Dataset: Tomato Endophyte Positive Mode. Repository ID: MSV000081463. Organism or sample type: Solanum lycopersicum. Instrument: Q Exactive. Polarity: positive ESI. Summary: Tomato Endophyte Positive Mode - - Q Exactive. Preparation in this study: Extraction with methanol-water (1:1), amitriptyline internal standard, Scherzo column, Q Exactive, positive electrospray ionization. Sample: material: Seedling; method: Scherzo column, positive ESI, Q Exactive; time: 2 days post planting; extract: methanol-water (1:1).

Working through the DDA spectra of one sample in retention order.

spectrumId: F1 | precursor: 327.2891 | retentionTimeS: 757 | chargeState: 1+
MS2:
71.0859 | 286 (C5H11+); 81.0701 | 197 (C6H9+); 83.0857 | 146 (C6H11+); 85.1013 | 164 (C6H13+); 89.0597 | 31; 95.0856 | 277 (C7H11+); 97.1012 | 116 (C7H13+); 103.0754 | 22 (C5H11O2+); 109.1013 | 151 (C8H13+); 111.1167 | 36 (C8H15+);
123.1168 | 72 (C9H15+); 137.1326 | 32 (C10H17+); 271.2629 | 60 (C17H35O2+ (C3H4O lost)); 327.2892 | 999 (C20H39O3+ (precursor))
Annotation: Composition C20H39O3+; not identified further. Likely class: Glycerolipids. Confidence 0.99.

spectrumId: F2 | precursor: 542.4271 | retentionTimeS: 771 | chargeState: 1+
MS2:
71.0859 | 189 (C5H11+); 73.0651 | 61 (C4H9O+); 85.1013 | 208 (C6H13+); 87.0441 | 53 (C4H7O2+); 89.0598 | 999 (C4H9O2+); 117.0911 | 64 (C6H13O2+); 133.0860 | 500 (C6H13O3+); 177.1123 | 193 (C8H17O4+); 243.2323 | 80 (C15H31O2+); 252.1870 | 54;
287.2566 | 47; 371.2281 | 67 (C16H35O9+); 447.3462 | 69; 525.4001 | 83 (C27H57O9+ (NH3 lost))
Annotation: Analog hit: Polidocanol | CCCCCCCCCCCCOCCOCCOCCOCCOCCOCCOCCOCCOCCO | [M+NH4]+ | delta -58.0419 | -C3H6O. Likely C27H56O9, observed as [M+NH4]+. The scaffold is a hypothesis.

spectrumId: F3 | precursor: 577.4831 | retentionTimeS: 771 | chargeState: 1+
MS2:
79.0544 | 293 (C6H7+); 81.0701 | 763 (C6H9+); 83.0857 | 455 (C6H11+); 93.0700 | 472 (C7H9+); 95.0856 | 595 (C7H11+); 97.1013 | 360 (C7H13+); 107.0856 | 319 (C8H11+); 109.1013 | 353 (C8H13+); 111.0806 | 318 (C7H11O+); 121.1012 | 351 (C9H13+);
135.1168 | 345 (C10H15+); 265.2526 | 288 (C18H33O+); 277.2160 | 999 (C18H29O2+); 295.2264 | 583 (C18H31O3+)
Annotation: Composition C36H65O5+; not identified further. This ion alone may not settle the call. Confidence 0.94.

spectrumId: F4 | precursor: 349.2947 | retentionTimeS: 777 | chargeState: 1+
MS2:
71.0859 | 197 (C5H11+); 85.1014 | 195 (C6H13+); 89.0598 | 999; 95.0856 | 46 (C7H11+); 107.0703 | 88 (C4H11O3+); 123.0805 | 82 (C8H11O+); 133.0860 | 357; 151.0966 | 61 (C6H15O4+); 177.1126 | 66; 179.1433 | 96 (C12H19O+);
195.1228 | 231 (C8H19O5+)
Annotation: Ion C19H41O5+, likely [M+H]+ of C19H40O5; structure open. Likely class: Organooxygen compounds. Confidence 0.97.
Chance of each structure for C19H40O5 [M+H]+: 2-[2-[2-(2-undecoxyethoxy)ethoxy]ethoxy]ethanol, CCCCCCCCCCCOCCOCCOCCOCCO (0.30); 2-[2-[2-[2-(3-methyldecoxy)ethoxy]ethoxy]ethoxy]ethanol, CCCCCCCC(C)CCOCCOCCOCCOCCO (0.06); 2-[2-[2-[2-(2-methyldecoxy)ethoxy]ethoxy]ethoxy]ethanol, CCCCCCCCC(C)COCCOCCOCCOCCO (0.05); 2-[2-[2-[2-(9-methyldecoxy)ethoxy]ethoxy]ethoxy]ethanol, CC(C)CCCCCCCCOCCOCCOCCOCCO (0.04); 2-[2-[2-[2-(4-methyldecoxy)ethoxy]ethoxy]ethoxy]ethanol, CCCCCCC(C)CCCOCCOCCOCCOCCO (0.03); not listed (0.52)

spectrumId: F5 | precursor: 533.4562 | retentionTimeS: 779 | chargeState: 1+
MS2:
71.0859 | 755 (C5H11+); 81.0701 | 710 (C6H9+); 83.0857 | 502 (C6H11+); 85.1013 | 513 (C6H13+); 95.0856 | 999 (C7H11+); 97.1012 | 255 (C7H13+); 109.1013 | 532 (C8H13+); 111.0806 | 176 (C7H11O+); 123.1168 | 283 (C9H15+); 151.1119 | 302 (C10H15O+);
239.2371 | 333 (C16H31O+); 277.2159 | 799 (C18H29O2+); 295.2262 | 765 (C18H31O3+); 447.3469 | 261 (C28H47O4+ (C6H14 lost))
Annotation: Level 4: C34H60O4 | [M+H]+.

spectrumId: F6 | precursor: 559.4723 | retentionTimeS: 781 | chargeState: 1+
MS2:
79.0544 | 387 (C6H7+); 81.0701 | 961 (C6H9+); 83.0857 | 653 (C6H11+); 93.0700 | 603 (C7H9+); 95.0856 | 999 (C7H11+); 97.1012 | 406 (C7H13+); 107.0856 | 384 (C8H11+); 109.1013 | 520 (C8H13+); 121.1013 | 583 (C9H13+); 135.1169 | 461 (C10H15+);
151.1119 | 363 (C10H15O+); 265.2526 | 411 (C18H33O+); 277.2160 | 727 (C18H29O2+); 295.2263 | 356 (C18H31O3+)
Annotation: Composition C36H63O4+; not identified further. Confidence 0.99.

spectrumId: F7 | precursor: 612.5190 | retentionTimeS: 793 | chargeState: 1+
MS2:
79.0545 | 440 (C6H7+); 81.0701 | 999 (C6H9+); 91.0543 | 363 (C7H7+); 93.0700 | 671 (C7H9+); 95.0856 | 942 (C7H11+); 105.0699 | 404 (C8H9+); 107.0856 | 569 (C8H11+); 109.1013 | 601 (C8H13+); 119.0856 | 471 (C9H11+); 121.1012 | 522 (C9H13+);
133.1013 | 428 (C10H13+); 135.1168 | 382 (C10H15+); 277.2159 | 501 (C18H29O2+); 295.2262 | 358 (C18H31O3+)
Annotation: Ion C36H70NO6+, likely [M+NH4]+ of C36H66O6; structure open. Confidence 0.93.

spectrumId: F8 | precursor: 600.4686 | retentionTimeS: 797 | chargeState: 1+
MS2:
71.0858 | 207 (C5H11+); 73.0650 | 72 (C4H9O+); 85.1013 | 189 (C6H13+); 87.0441 | 67 (C4H7O2+); 89.0598 | 999 (C4H9O2+); 107.0703 | 40 (C4H11O3+); 117.0910 | 71 (C6H13O2+); 133.0859 | 498 (C6H13O3+); 177.1122 | 178 (C8H17O4+); 257.2473 | 72 (C16H33O2+);
301.2731 | 44 (C18H37O3+); 447.3464 | 62; 583.4415 | 53 (C30H63O10+ (NH3 lost))
Annotation: Ion C30H66NO10+, likely [M+NH4]+ of C30H62O10; structure open. Likely class: Organooxygen compounds. Confidence 0.96.
Chance of each structure for C30H62O10 [M+NH4]+: CCCCCCCCCCOCC(C)OCC(C)OCCOCCOCCOCCOCCOCCOCCO (0.51); Polidocanol, CCCCCCCCCCCCOCCOCCOCCOCCOCCOCCOCCOCCOCCO (0.03); not listed (0.46)

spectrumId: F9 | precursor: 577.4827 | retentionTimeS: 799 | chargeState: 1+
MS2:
79.0544 | 234 (C6H7+); 81.0700 | 561 (C6H9+); 83.0856 | 364 (C6H11+); 93.0699 | 392 (C7H9+); 95.0855 | 528 (C7H11+); 97.1012 | 308 (C7H13+); 107.0855 | 273 (C8H11+); 109.1012 | 293 (C8H13+); 111.0805 | 254 (C7H11O+); 121.1011 | 358 (C9H13+);
165.1273 | 212 (C11H17O+); 265.2520 | 221 (C18H33O+); 277.2157 | 999 (C18H29O2+); 295.2261 | 676 (C18H31O3+)
Annotation: Composition C36H65O5+; not identified further. This ion alone may not settle the call. Confidence 0.94.

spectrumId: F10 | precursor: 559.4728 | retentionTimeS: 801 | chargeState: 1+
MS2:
79.0544 | 404 (C6H7+); 81.0700 | 999 (C6H9+); 83.0856 | 596 (C6H11+); 93.0699 | 533 (C7H9+); 95.0855 | 942 (C7H11+); 97.1011 | 385 (C7H13+); 107.0855 | 366 (C8H11+); 109.1012 | 487 (C8H13+); 121.1012 | 602 (C9H13+); 135.1167 | 481 (C10H15+);
265.2523 | 500 (C18H33O+); 277.2159 | 706 (C18H29O2+); 295.2259 | 471 (C18H31O3+); 447.3473 | 287 (C28H47O4+)
Annotation: Composition C36H63O4+; not identified further. Confidence 0.99.

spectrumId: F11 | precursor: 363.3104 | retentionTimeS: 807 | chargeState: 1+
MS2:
71.0858 | 245 (C5H11+); 85.1013 | 189 (C6H13+); 89.0598 | 999; 107.0703 | 75 (C4H11O3+); 133.0859 | 371; 151.0968 | 54 (C6H15O4+); 177.1123 | 59; 195.1227 | 187 (C8H19O5+)
Annotation: Composition C20H43O5+; not identified further. Likely class: Organooxygen compounds. Confidence 1.00.

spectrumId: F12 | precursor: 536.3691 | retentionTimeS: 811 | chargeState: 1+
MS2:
86.0965 | 201 (C5H12N+); 124.9998 | 120 (C2H6O4P+); 184.0734 | 999 (C5H15NO4P+)
Annotation: Level 3: LPC 19:1 | C27H54NO7P | [M+H]+.
